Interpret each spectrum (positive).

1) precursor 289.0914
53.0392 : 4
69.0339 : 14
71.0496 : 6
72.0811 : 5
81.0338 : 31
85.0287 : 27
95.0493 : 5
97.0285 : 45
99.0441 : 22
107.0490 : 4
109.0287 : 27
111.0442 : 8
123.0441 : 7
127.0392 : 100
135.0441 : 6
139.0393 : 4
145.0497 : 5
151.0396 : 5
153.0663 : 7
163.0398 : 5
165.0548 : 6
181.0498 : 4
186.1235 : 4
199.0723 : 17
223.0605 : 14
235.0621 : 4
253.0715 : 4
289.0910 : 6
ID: Ion formula C12H17O8+; adduct and structure open. (p = 1.00). Elutes at 0.8 min.
Annotated peaks: 69.0339 C4H5O+; 71.0496 C4H7O+; 81.0338 C5H5O+; 85.0287 C4H5O2+; 95.0493 C6H7O+ (loss of C6H10O7); 97.0285 C5H5O2+ (loss of C7H12O6); 99.0441 C5H7O2+ (loss of C7H10O6); 109.0287 C6H5O2+ (loss of C6H12O6); 111.0442 C6H7O2+ (loss of C6H10O6); 123.0441 C7H7O2+ (loss of C5H10O6); 127.0392 C6H7O3+ (loss of C6H10O5); 135.0441 C8H7O2+ (loss of C4H10O6); 145.0497 C6H9O4+ (loss of C6H8O4); 151.0396 C8H7O3+ (loss of C4H10O5); 163.0398 C9H7O3+ (loss of C3H10O5); 165.0548 C9H9O3+ (loss of C3H8O5); 181.0498 C9H9O4+ (loss of C3H8O4); 223.0605 C11H11O5+ (loss of CH6O3); 253.0715 C12H13O6+ (loss of 2 H2O); 289.0910 C12H17O8+ precursor

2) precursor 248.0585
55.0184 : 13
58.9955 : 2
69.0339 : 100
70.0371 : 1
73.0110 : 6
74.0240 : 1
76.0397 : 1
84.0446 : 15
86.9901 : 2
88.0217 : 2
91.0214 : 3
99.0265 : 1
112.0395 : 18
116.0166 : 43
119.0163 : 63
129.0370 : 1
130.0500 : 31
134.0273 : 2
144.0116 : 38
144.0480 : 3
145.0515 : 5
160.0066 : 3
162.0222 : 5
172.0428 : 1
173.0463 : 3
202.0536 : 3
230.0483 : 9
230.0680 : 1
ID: Ion formula C9H14NO5S+; adduct and structure open. This ion alone may not settle the call. (p = 0.91). Elutes at 0.9 min.
Annotated peaks: 55.0184 C3H3O+ (loss of C6H11NO4S); 69.0339 C4H5O+ (loss of C5H9NO4S); 73.0110 C3H5S+ (loss of C6H9NO5); 84.0446 C4H6NO+ (loss of C5H8O4S); 112.0395 C5H6NO2+ (loss of C4H8O3S); 116.0166 C4H6NOS+ (loss of C5H8O4); 119.0163 C4H7O2S+ (loss of C5H7NO3); 130.0500 C5H8NO3+ (loss of C4H6O2S); 144.0116 C5H6NO2S+ (loss of C4H8O3); 162.0222 C5H8NO3S+ (loss of C4H6O2); 230.0483 C9H12NO4S+ (loss of H2O)

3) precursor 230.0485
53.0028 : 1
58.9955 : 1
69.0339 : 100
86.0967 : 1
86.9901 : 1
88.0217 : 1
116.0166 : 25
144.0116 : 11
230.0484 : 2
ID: Ion formula C9H12NO4S+; adduct and structure open. (p = 0.97). Elutes at 0.9 min.
Annotated peaks: 69.0339 C4H5O+ (loss of C5H7NO3S); 116.0166 C4H6NOS+ (loss of C5H6O3); 144.0116 C5H6NO2S+ (loss of C4H6O2); 230.0484 C9H12NO4S+ precursor

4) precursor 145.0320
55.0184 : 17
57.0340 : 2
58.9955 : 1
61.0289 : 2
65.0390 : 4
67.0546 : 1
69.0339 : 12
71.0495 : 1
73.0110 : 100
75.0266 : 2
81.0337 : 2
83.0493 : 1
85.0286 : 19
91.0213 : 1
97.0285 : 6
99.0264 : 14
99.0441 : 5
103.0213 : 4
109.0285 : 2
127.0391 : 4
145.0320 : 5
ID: Ion formula C6H9O2S+; adduct and structure open. (p = 0.99). Elutes at 0.9 min.
Annotated peaks: 55.0184 C3H3O+ (loss of C3H6OS); 69.0339 C4H5O+ (loss of C2H4OS); 73.0110 C3H5S+ (loss of C3H4O2); 85.0286 C4H5O2+ (loss of C2H4S); 97.0285 C5H5O2+ (loss of CH4S); 99.0264 C5H7S+ (loss of CH2O2); 99.0441 C5H7O2+ (loss of CH2S); 145.0320 C6H9O2S+ precursor

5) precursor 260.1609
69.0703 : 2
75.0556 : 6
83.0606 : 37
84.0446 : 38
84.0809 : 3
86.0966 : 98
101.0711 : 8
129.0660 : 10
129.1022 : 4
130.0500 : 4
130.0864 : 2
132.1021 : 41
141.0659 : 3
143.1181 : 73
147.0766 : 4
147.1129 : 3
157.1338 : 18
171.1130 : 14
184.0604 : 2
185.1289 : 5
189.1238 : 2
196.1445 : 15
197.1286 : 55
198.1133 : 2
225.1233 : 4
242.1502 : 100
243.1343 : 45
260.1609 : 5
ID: Ion C11H22N3O4+, likely [M+H]+ of C11H21N3O4; structure open. (p = 0.98). Elutes at 1.0 min.
Chance of each structure for C11H21N3O4 [M+H]+: Gln-Ile, CCC(C)C(NC(=O)C(N)CCC(N)=O)C(=O)O, p=0.10; Gln-Leu, CC(C)CC(NC(=O)C(N)CCC(N)=O)C(=O)O, p=0.06; something else, p=0.84
Annotated peaks: 75.0556 C2H7N2O+ (loss of C9H15NO3); 83.0606 C4H7N2+ (loss of C7H15NO4); 84.0446 C4H6NO+ (loss of C7H16N2O3); 86.0966 C5H12N+ (loss of C6H10N2O4); 101.0711 C4H9N2O+ (loss of C7H13NO3); 129.0660 C5H9N2O2+ (loss of C6H13NO2); 132.1021 C6H14NO2+ (loss of C5H8N2O2); 143.1181 C7H15N2O+ (loss of C4H7NO3); 147.0766 C5H11N2O3+ (loss of C6H11NO); 157.1338 C8H17N2O+ (loss of C3H5NO3); 171.1130 C8H15N2O2+ (loss of C3H7NO2); 185.1289 C9H17N2O2+ (loss of C2H5NO2); 196.1445 C10H18N3O+ (loss of CH2O2 + H2O); 197.1286 C10H17N2O2+ (loss of CH5NO2); 225.1233 C11H17N2O3+ (loss of H2O + NH3); 242.1502 C11H20N3O3+ (loss of H2O); 243.1343 C11H19N2O4+ (loss of NH3); 260.1609 C11H22N3O4+ precursor

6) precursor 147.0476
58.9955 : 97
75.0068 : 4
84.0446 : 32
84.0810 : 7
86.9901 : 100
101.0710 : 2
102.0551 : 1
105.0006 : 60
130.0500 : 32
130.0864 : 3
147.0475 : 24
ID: Ion C6H11O2S+, likely [M+H]+ of C6H10O2S; structure open. (p = 0.90). Elutes at 1.0 min.
Chance of each structure for C6H10O2S [M+H]+: 3-propan-2-ylsulfanylprop-2-enoic acid, CC(C)SC=CC(=O)O, p=0.18; 3-propylsulfanylprop-2-enoic acid, CCCSC=CC(=O)O, p=0.06; something else, p=0.76
Annotated peaks: 58.9955 C2H3S+ (loss of C4H8O2); 86.9901 C3H3OS+ (loss of C3H8O); 105.0006 C3H5O2S+ (loss of C3H6); 147.0475 C6H11O2S+ precursor

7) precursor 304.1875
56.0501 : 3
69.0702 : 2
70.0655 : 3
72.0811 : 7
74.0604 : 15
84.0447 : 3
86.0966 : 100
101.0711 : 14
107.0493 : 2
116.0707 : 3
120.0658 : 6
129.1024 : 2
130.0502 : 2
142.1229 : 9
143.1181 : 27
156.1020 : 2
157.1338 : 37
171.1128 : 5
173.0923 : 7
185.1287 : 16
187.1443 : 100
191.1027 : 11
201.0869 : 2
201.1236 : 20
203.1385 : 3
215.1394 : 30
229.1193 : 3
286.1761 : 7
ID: Ion C13H26N3O5+, likely [M+H]+ of C13H25N3O5; structure open. (p = 0.98). Elutes at 1.0 min.
Chance of each structure for C13H25N3O5 [M+H]+: Leu-Ala-Thr, CC(C)CC(N)C(=O)NC(C)C(=O)NC(C(=O)O)C(C)O, p=0.11; something else, p=0.89
Annotated peaks: 72.0811 C4H10N+; 74.0604 C3H8NO+; 86.0966 C5H12N+; 101.0711 C4H9N2O+; 120.0658 C4H10NO3+ (loss of C9H16N2O2); 142.1229 C8H16NO+ (loss of C5H10N2O4); 143.1181 C7H15N2O+ (loss of C6H11NO4); 157.1338 C8H17N2O+ (loss of C5H9NO4); 171.1128 C8H15N2O2+ (loss of C5H11NO3); 173.0923 C7H13N2O3+ (loss of C6H13NO2); 185.1287 C9H17N2O2+ (loss of C4H9NO3); 187.1443 C9H19N2O2+ (loss of C4H7NO3); 191.1027 C7H15N2O4+ (loss of C6H11NO); 201.1236 C9H17N2O3+ (loss of C4H9NO2); 215.1394 C10H19N2O3+ (loss of C3H7NO2); 286.1761 C13H24N3O4+ (loss of H2O)

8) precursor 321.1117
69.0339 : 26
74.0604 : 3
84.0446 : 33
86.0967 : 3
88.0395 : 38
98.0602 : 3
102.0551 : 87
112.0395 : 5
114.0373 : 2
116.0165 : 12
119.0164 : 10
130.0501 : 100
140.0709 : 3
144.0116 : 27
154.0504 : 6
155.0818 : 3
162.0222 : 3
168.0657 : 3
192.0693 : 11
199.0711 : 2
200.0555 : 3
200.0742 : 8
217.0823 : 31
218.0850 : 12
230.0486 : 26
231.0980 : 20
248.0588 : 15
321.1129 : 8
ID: Ion formula C12H21N2O6S+; adduct and structure open. (p = 0.92). Elutes at 1.1 min.
Annotated peaks: 69.0339 C4H5O+; 84.0446 C4H6NO+; 88.0395 C3H6NO2+; 102.0551 C4H8NO2+; 112.0395 C5H6NO2+; 116.0165 C4H6NOS+; 119.0164 C4H7O2S+; 130.0501 C5H8NO3+ (loss of C7H13NO3S); 144.0116 C5H6NO2S+ (loss of C7H15NO4); 154.0504 C7H8NO3+ (loss of C5H13NO3S); 192.0693 C7H14NO3S+ (loss of C5H7NO3); 200.0742 C9H14NO2S+ (loss of C3H7NO4); 217.0823 C8H13N2O5+ (loss of C4H8OS); 230.0486 C9H12NO4S+ (loss of C3H9NO2); 231.0980 C9H15N2O5+ (loss of C3H6OS); 248.0588 C9H14NO5S+ (loss of C3H7NO); 321.1129 C12H21N2O6S+ precursor

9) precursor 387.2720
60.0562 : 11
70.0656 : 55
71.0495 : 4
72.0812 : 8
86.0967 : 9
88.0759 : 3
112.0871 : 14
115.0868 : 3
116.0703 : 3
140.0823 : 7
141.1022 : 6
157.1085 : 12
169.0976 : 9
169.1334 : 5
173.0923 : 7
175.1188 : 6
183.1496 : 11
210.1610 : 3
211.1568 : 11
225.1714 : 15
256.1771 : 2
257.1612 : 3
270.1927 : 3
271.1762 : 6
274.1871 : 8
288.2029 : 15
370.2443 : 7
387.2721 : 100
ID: Ion C17H35N6O4+, likely [M+H]+ of C17H34N6O4; structure open. (p = 0.97). Elutes at 1.1 min.
Annotated peaks: 70.0656 C4H8N+; 71.0495 C4H7O+; 72.0812 C4H10N+; 86.0967 C5H12N+; 88.0759 C4H10NO+; 112.0871 C5H10N3+; 115.0868 C5H11N2O+; 116.0703 C5H10NO2+; 140.0823 C6H10N3O+; 141.1022 C7H13N2O+; 157.1085 C6H13N4O+; 169.0976 C8H13N2O2+; 169.1334 C9H17N2O+; 173.0923 C7H13N2O3+; 175.1188 C6H15N4O2+; 183.1496 C10H19N2O+; 210.1610 C11H20N3O+ (loss of C6H15N3O3); 225.1714 C11H21N4O+ (loss of C6H14N2O3); 256.1771 C11H22N5O2+ (loss of C6H13NO2); 257.1612 C11H21N4O3+ (loss of C6H14N2O); 270.1927 C12H24N5O2+ (loss of C5H11NO2); 271.1762 C12H23N4O3+ (loss of C5H12N2O); 274.1871 C11H24N5O3+ (loss of C6H11NO); 288.2029 C12H26N5O3+ (loss of C5H9NO); 370.2443 C17H32N5O4+ (loss of NH3); 387.2721 C17H35N6O4+ precursor

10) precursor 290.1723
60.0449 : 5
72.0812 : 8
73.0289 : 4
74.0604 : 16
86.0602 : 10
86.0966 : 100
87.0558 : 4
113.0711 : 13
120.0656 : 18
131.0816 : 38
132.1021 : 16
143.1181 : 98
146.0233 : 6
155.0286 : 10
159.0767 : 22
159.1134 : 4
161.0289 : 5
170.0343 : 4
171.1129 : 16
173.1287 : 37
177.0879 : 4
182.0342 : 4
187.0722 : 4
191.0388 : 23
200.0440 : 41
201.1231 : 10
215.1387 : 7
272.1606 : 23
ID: Ion C12H24N3O5+, likely [M+H]+ of C12H23N3O5; structure open. (p = 0.97). Elutes at 1.1 min.
Annotated peaks: 60.0449 C2H6NO+; 72.0812 C4H10N+; 73.0289 C3H5O2+; 74.0604 C3H8NO+; 86.0602 C4H8NO+; 86.0966 C5H12N+; 87.0558 C3H7N2O+; 113.0711 C5H9N2O+ (loss of C7H15NO4); 120.0656 C4H10NO3+ (loss of C8H14N2O2); 131.0816 C5H11N2O2+ (loss of C7H13NO3); 132.1021 C6H14NO2+ (loss of C6H10N2O3); 143.1181 C7H15N2O+ (loss of C5H9NO4); 159.0767 C6H11N2O3+ (loss of C6H13NO2); 159.1134 C7H15N2O2+ (loss of C5H9NO3); 171.1129 C8H15N2O2+ (loss of C4H9NO3); 173.1287 C8H17N2O2+ (loss of C4H7NO3); 177.0879 C6H13N2O4+ (loss of C6H11NO); 187.0722 C7H11N2O4+ (loss of C5H13NO); 201.1231 C9H17N2O3+ (loss of C3H7NO2); 215.1387 C10H19N2O3+ (loss of C2H5NO2); 272.1606 C12H22N3O4+ (loss of H2O)

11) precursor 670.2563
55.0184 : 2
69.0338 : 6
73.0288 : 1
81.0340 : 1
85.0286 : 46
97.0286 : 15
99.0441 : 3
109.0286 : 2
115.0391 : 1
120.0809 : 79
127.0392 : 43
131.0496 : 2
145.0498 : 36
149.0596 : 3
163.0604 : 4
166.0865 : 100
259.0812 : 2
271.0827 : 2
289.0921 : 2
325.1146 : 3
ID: Tentative composition C27H44NO18+. This ion alone may not settle the call. (p = 0.78). Elutes at 1.1 min.
Annotated peaks: 69.0338 C4H5O+; 85.0286 C4H5O2+; 97.0286 C5H5O2+; 120.0809 C8H10N+; 127.0392 C6H7O3+; 145.0498 C6H9O4+; 163.0604 C6H11O5+; 166.0865 C9H12NO2+

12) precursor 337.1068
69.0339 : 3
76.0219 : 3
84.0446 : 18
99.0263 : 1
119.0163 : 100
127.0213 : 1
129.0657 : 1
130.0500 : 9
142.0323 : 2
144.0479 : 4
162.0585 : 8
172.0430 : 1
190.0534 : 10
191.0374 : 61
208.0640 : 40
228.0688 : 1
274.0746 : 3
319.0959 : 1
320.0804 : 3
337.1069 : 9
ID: [M+H]+ of C12H20N2O7S: Glutamyl-S-(C4H7O2)-Cysteine, CC(CSCC(NC(=O)CCC(N)C(=O)O)C(=O)O)C(=O)O, or an isomer much like it. Class: Carboxylic acids and derivatives. (p = 0.91). Elutes at 1.1 min.
Chance of each structure for C12H20N2O7S [M+H]+: Glutamyl-S-(C4H7O2)-Cysteine, CC(CSCC(NC(=O)CCC(N)C(=O)O)C(=O)O)C(=O)O, p=0.29; something else, p=0.71
Annotated peaks: 84.0446 C4H6NO+; 119.0163 C4H7O2S+; 130.0500 C5H8NO3+; 144.0479 C6H10NOS+ (loss of C6H11NO6); 162.0585 C6H12NO2S+ (loss of C6H9NO5); 190.0534 C7H12NO3S+ (loss of C5H9NO4); 191.0374 C7H11O4S+ (loss of C5H10N2O3); 208.0640 C7H14NO4S+ (loss of C5H7NO3); 337.1069 C12H21N2O7S+ precursor

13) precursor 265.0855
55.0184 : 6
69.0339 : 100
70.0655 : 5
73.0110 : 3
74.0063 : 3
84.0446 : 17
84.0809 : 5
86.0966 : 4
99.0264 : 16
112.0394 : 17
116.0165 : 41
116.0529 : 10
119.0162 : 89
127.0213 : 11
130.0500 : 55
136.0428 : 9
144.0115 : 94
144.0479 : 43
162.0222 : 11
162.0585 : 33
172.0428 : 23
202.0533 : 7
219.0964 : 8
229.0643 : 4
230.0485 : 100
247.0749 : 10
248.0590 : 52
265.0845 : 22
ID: Ion formula C9H17N2O5S+; adduct and structure open. (p = 0.99). Elutes at 1.1 min.
Annotated peaks: 55.0184 C3H3O+; 69.0339 C4H5O+ (loss of C5H12N2O4S); 70.0655 C4H8N+ (loss of C5H9NO5S); 84.0446 C4H6NO+ (loss of C5H11NO4S); 84.0809 C5H10N+ (loss of C4H7NO5S); 86.0966 C5H12N+ (loss of C4H5NO5S); 99.0264 C5H7S+ (loss of C4H10N2O5); 112.0394 C5H6NO2+ (loss of C4H11NO3S); 116.0165 C4H6NOS+ (loss of C5H11NO4); 116.0529 C5H10NS+ (loss of C4H7NO5); 119.0162 C4H7O2S+ (loss of C5H10N2O3); 127.0213 C6H7OS+ (loss of C3H10N2O4); 130.0500 C5H8NO3+ (loss of C4H9NO2S); 136.0428 C4H10NO2S+ (loss of C5H7NO3); 144.0115 C5H6NO2S+ (loss of C4H11NO3); 144.0479 C6H10NOS+ (loss of C3H7NO4); 162.0222 C5H8NO3S+ (loss of C4H9NO2); 162.0585 C6H12NO2S+ (loss of C3H5NO3); 172.0428 C7H10NO2S+ (loss of C2H7NO3); 202.0533 C8H12NO3S+ (loss of CH5NO2); 229.0643 C9H13N2O3S+ (loss of 2 H2O); 230.0485 C9H12NO4S+ (loss of H2O + NH3); 247.0749 C9H15N2O4S+ (loss of H2O); 248.0590 C9H14NO5S+ (loss of NH3); 265.0845 C9H17N2O5S+ precursor

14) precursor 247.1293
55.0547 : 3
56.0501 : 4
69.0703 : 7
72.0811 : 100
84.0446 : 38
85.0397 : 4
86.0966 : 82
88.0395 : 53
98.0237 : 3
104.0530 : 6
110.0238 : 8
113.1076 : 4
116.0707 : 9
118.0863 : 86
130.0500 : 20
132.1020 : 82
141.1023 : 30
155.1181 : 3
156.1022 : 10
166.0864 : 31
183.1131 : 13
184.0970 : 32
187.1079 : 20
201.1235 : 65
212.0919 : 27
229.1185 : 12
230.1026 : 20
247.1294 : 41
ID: Ion C10H19N2O5+, likely [M+H]+ of C10H18N2O5; structure open. (p = 0.98). Elutes at 1.1 min.
Chance of each structure for C10H18N2O5 [M+H]+: gamma-glutamylvaline, CC(C)C(NC(=O)CCC(N)C(=O)O)C(=O)O, p=0.25; H-glu-val-oh, CC(C)C(NC(=O)C(N)CCC(=O)O)C(=O)O, p=0.07; Asp-Ile, CCC(C)C(NC(=O)C(N)CC(=O)O)C(=O)O, p=0.05; 2-amino-5-[[(1S)-1-carboxybutyl]amino]-5-oxopentanoic acid, CCCC(NC(=O)CCC(N)C(=O)O)C(=O)O, p=0.04; something else, p=0.59
Annotated peaks: 69.0703 C5H9+ (loss of C5H10N2O5); 72.0811 C4H10N+ (loss of C6H9NO5); 84.0446 C4H6NO+ (loss of C6H13NO4); 86.0966 C5H12N+ (loss of C5H7NO5); 88.0395 C3H6NO2+ (loss of C7H13NO3); 110.0238 C5H4NO2+ (loss of C5H15NO3); 113.1076 C6H13N2+ (loss of C4H6O5); 116.0707 C5H10NO2+ (loss of C5H9NO3); 118.0863 C5H12NO2+ (loss of C5H7NO3); 130.0500 C5H8NO3+ (loss of C5H11NO2); 132.1020 C6H14NO2+ (loss of C4H5NO3); 141.1023 C7H13N2O+ (loss of C3H6O4); 156.1022 C8H14NO2+ (loss of C2H5NO3); 166.0864 C9H12NO2+ (loss of CH7NO3); 183.1131 C9H15N2O2+ (loss of CH2O2 + H2O); 184.0970 C9H14NO3+ (loss of CH5NO2); 187.1079 C8H15N2O3+ (loss of C2H4O2); 201.1235 C9H17N2O3+ (loss of CH2O2); 212.0919 C10H14NO4+ (loss of H2O + NH3); 229.1185 C10H17N2O4+ (loss of H2O); 230.1026 C10H16NO5+ (loss of NH3); 247.1294 C10H19N2O5+ precursor

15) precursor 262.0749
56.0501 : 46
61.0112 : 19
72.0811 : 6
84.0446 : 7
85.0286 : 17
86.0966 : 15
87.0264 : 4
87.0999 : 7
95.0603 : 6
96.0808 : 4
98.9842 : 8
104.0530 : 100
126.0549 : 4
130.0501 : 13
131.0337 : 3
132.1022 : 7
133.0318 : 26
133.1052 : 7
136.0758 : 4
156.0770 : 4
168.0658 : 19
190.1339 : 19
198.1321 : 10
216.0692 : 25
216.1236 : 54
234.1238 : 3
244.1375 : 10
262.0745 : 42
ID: Ion formula C10H16NO5S+; adduct and structure open. This ion alone may not settle the call. (p = 0.91). Elutes at 1.2 min.
Annotated peaks: 56.0501 C3H6N+; 61.0112 C2H5S+; 72.0811 C4H10N+ (loss of C6H6O5S); 84.0446 C4H6NO+ (loss of C6H10O4S); 85.0286 C4H5O2+ (loss of C6H11NO3S); 86.0966 C5H12N+ (loss of C5H4O5S); 87.0264 C4H7S+ (loss of C6H9NO5); 104.0530 C4H10NS+ (loss of C6H6O5); 126.0549 C6H8NO2+ (loss of C4H8O3S); 130.0501 C5H8NO3+ (loss of C5H8O2S); 132.1022 C6H14NO2+ (loss of C4H2O3S); 133.0318 C5H9O2S+ (loss of C5H7NO3); 136.0758 C8H10NO+ (loss of C2H6O4S); 168.0658 C8H10NO3+ (loss of C2H6O2S); 216.0692 C9H14NO3S+ (loss of CH2O2); 262.0745 C10H16NO5S+ precursor

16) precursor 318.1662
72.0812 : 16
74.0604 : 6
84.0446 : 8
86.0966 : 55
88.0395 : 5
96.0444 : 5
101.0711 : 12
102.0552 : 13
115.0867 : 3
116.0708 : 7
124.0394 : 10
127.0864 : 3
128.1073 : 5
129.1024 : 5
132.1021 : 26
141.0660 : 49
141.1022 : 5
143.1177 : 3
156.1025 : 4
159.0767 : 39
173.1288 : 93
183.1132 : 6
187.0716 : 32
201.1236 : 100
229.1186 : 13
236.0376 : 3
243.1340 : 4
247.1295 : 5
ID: Ion C13H24N3O6+, likely [M+H]+ of C13H23N3O6; structure open. (p = 0.98). Elutes at 1.2 min.
Annotated peaks: 72.0812 C4H10N+; 74.0604 C3H8NO+; 84.0446 C4H6NO+; 86.0966 C5H12N+; 88.0395 C3H6NO2+; 96.0444 C5H6NO+; 101.0711 C4H9N2O+; 102.0552 C4H8NO2+; 116.0708 C5H10NO2+; 124.0394 C6H6NO2+ (loss of C7H18N2O4); 128.1073 C7H14NO+ (loss of C6H10N2O5); 129.1024 C6H13N2O+ (loss of C7H11NO5); 132.1021 C6H14NO2+ (loss of C7H10N2O4); 141.0660 C6H9N2O2+ (loss of C7H15NO4); 141.1022 C7H13N2O+ (loss of C6H11NO5); 159.0767 C6H11N2O3+ (loss of C7H13NO3); 173.1288 C8H17N2O2+ (loss of C5H7NO4); 183.1132 C9H15N2O2+ (loss of C4H9NO4); 187.0716 C7H11N2O4+ (loss of C6H13NO2); 201.1236 C9H17N2O3+ (loss of C4H7NO3); 229.1186 C10H17N2O4+ (loss of C3H7NO2); 247.1295 C10H19N2O5+ (loss of C3H5NO)

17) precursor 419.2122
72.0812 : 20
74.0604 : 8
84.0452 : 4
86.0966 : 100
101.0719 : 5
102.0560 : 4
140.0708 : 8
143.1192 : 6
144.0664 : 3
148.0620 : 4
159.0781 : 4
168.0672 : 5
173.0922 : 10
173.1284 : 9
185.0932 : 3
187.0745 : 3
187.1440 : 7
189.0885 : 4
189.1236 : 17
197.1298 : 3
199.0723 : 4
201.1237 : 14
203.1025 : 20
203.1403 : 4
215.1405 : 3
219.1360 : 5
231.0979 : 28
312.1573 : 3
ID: Ion C17H31N4O8+, likely [M+H]+ of C17H30N4O8; structure open. (p = 0.91). Elutes at 1.2 min.
Annotated peaks: 72.0812 C4H10N+; 74.0604 C3H8NO+; 84.0452 C4H6NO+; 86.0966 C5H12N+; 101.0719 C4H9N2O+; 140.0708 C7H10NO2+; 173.0922 C7H13N2O3+; 173.1284 C8H17N2O2+; 187.1440 C9H19N2O2+; 189.1236 C8H17N2O3+; 201.1237 C9H17N2O3+; 203.1025 C8H15N2O4+; 231.0979 C9H15N2O5+ (loss of C8H16N2O3)

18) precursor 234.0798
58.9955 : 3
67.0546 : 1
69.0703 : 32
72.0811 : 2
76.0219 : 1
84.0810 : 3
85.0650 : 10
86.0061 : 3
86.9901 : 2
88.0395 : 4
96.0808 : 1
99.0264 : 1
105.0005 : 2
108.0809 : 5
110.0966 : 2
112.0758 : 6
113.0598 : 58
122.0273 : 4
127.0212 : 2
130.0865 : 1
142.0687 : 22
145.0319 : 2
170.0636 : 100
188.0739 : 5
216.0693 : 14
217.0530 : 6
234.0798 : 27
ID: Ion C9H16NO4S+, likely [M+H]+ of C9H15NO4S; structure open. (p = 0.78). Elutes at 1.3 min.
Annotated peaks: 69.0703 C5H9+ (loss of C4H7NO4S); 85.0650 C5H9O+ (loss of C4H7NO3S); 108.0809 C7H10N+ (loss of C2H6O4S); 112.0758 C6H10NO+ (loss of C3H6O3S); 113.0598 C6H9O2+ (loss of C3H7NO2S); 142.0687 C7H12NS+ (loss of C2H4O4); 170.0636 C8H12NOS+ (loss of CH2O2 + H2O); 188.0739 C8H14NO2S+ (loss of CH2O2); 216.0693 C9H14NO3S+ (loss of H2O); 217.0530 C9H13O4S+ (loss of NH3); 234.0798 C9H16NO4S+ precursor

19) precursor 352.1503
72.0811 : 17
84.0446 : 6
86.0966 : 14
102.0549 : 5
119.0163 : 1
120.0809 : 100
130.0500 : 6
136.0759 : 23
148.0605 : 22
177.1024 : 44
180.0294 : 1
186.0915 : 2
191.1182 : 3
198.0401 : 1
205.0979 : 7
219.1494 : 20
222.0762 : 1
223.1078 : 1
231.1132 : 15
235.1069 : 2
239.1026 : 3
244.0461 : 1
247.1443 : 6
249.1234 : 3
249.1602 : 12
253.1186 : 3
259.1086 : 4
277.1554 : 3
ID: Ion C16H22N3O6+, likely [M+H]+ of C16H21N3O6; structure open. (p = 0.96). Elutes at 1.3 min.
Chance of each structure for C16H21N3O6 [M+H]+: Gly-Phe-Glu, NCC(=O)NC(Cc1ccccc1)C(=O)NC(CCC(=O)O)C(=O)O, p=0.05; Phe-Gly-Glu, NC(Cc1ccccc1)C(=O)NCC(=O)NC(CCC(=O)O)C(=O)O, p=0.05; something else, p=0.90
Annotated peaks: 72.0811 C4H10N+; 84.0446 C4H6NO+; 86.0966 C5H12N+; 102.0549 C4H8NO2+; 120.0809 C8H10N+; 130.0500 C5H8NO3+; 136.0759 C8H10NO+; 148.0605 C5H10NO4+; 177.1024 C10H13N2O+ (loss of C6H9NO5); 205.0979 C11H13N2O2+ (loss of C5H9NO4); 219.1494 C13H19N2O+ (loss of C3H3NO5); 231.1132 C13H15N2O2+ (loss of C3H7NO4); 247.1443 C14H19N2O2+ (loss of C2H3NO4); 249.1602 C14H21N2O2+ (loss of C2HNO4)

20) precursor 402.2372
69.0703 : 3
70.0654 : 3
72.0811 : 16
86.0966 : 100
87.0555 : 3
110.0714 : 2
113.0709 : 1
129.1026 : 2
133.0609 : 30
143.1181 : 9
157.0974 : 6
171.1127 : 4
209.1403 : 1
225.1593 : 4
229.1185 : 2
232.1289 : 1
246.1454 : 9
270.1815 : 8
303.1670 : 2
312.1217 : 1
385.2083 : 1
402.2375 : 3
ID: Ion C17H32N5O6+, likely [M+H]+ of C17H31N5O6; structure open. (p = 0.99). Elutes at 1.3 min.
Annotated peaks: 72.0811 C4H10N+; 86.0966 C5H12N+; 133.0609 C4H9N2O3+; 143.1181 C7H15N2O+; 157.0974 C7H13N2O2+; 246.1454 C10H20N3O4+ (loss of C7H12N2O2); 270.1815 C13H24N3O3+ (loss of C4H8N2O3); 402.2375 C17H32N5O6+ precursor

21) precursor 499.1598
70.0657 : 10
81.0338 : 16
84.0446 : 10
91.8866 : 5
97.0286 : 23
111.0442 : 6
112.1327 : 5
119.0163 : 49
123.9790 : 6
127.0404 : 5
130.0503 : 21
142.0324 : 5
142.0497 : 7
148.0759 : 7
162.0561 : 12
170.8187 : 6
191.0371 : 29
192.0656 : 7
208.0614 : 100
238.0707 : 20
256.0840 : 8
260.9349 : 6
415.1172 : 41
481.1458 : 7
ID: Ion C20H20FN10O5+; neutral C20H19FN10O5, RDBE 16; structure open. Elutes at 1.3 min.
Annotated peaks: 70.0657 C4H8N+; 84.0446 C4H6NO+; 97.0286 C5H5O2+; 111.0442 C6H7O2+; 127.0404 C3H8FO4+; 130.0503 C5H8NO3+; 142.0497 C6H8NO3+; 148.0759 C9H10NO+; 191.0371 C8H4FN4O+; 192.0656 C10H10NO3+

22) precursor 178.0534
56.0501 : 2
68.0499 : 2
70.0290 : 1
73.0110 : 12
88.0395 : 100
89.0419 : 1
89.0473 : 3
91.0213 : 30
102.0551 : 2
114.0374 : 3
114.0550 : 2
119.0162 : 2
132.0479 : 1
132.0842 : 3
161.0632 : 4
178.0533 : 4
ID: Ion C6H12NO3S+, likely [M+H]+ of C6H11NO3S; structure open. Class: Carboxylic acids and derivatives. (p = 0.97). Elutes at 1.3 min.
Chance of each structure for C6H11NO3S [M+H]+: S-(1-Propenyl)-cysteine sulfoxide, CC=C[S+]([O-])CC(N)C(=O)O, p=0.42; 5-methyl-1-oxo-1,4-thiazinane-2-carboxylic acid, CC1C[S+]([O-])C(C(=O)O)CN1, p=0.11; 5-methyl-1-oxido-1,4-thiazinan-1-ium-3-carboxylic acid, CC1C[S+]([O-])CC(C(=O)O)N1, p=0.06; something else, p=0.41
Annotated peaks: 73.0110 C3H5S+ (loss of C3H7NO3); 88.0395 C3H6NO2+ (loss of C3H6OS); 91.0213 C3H7OS+ (loss of C3H5NO2); 178.0533 C6H12NO3S+ precursor

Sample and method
Mass spectrometer: Q Exactive
Study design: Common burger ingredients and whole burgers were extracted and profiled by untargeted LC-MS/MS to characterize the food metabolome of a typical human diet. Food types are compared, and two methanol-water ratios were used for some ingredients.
Sample metadata: material: Onions; method: reverse phase C18, positive ESI, Q Exactive; extract: methanol-water 1:1
Data set: Burger ingredients common human diet
Tags: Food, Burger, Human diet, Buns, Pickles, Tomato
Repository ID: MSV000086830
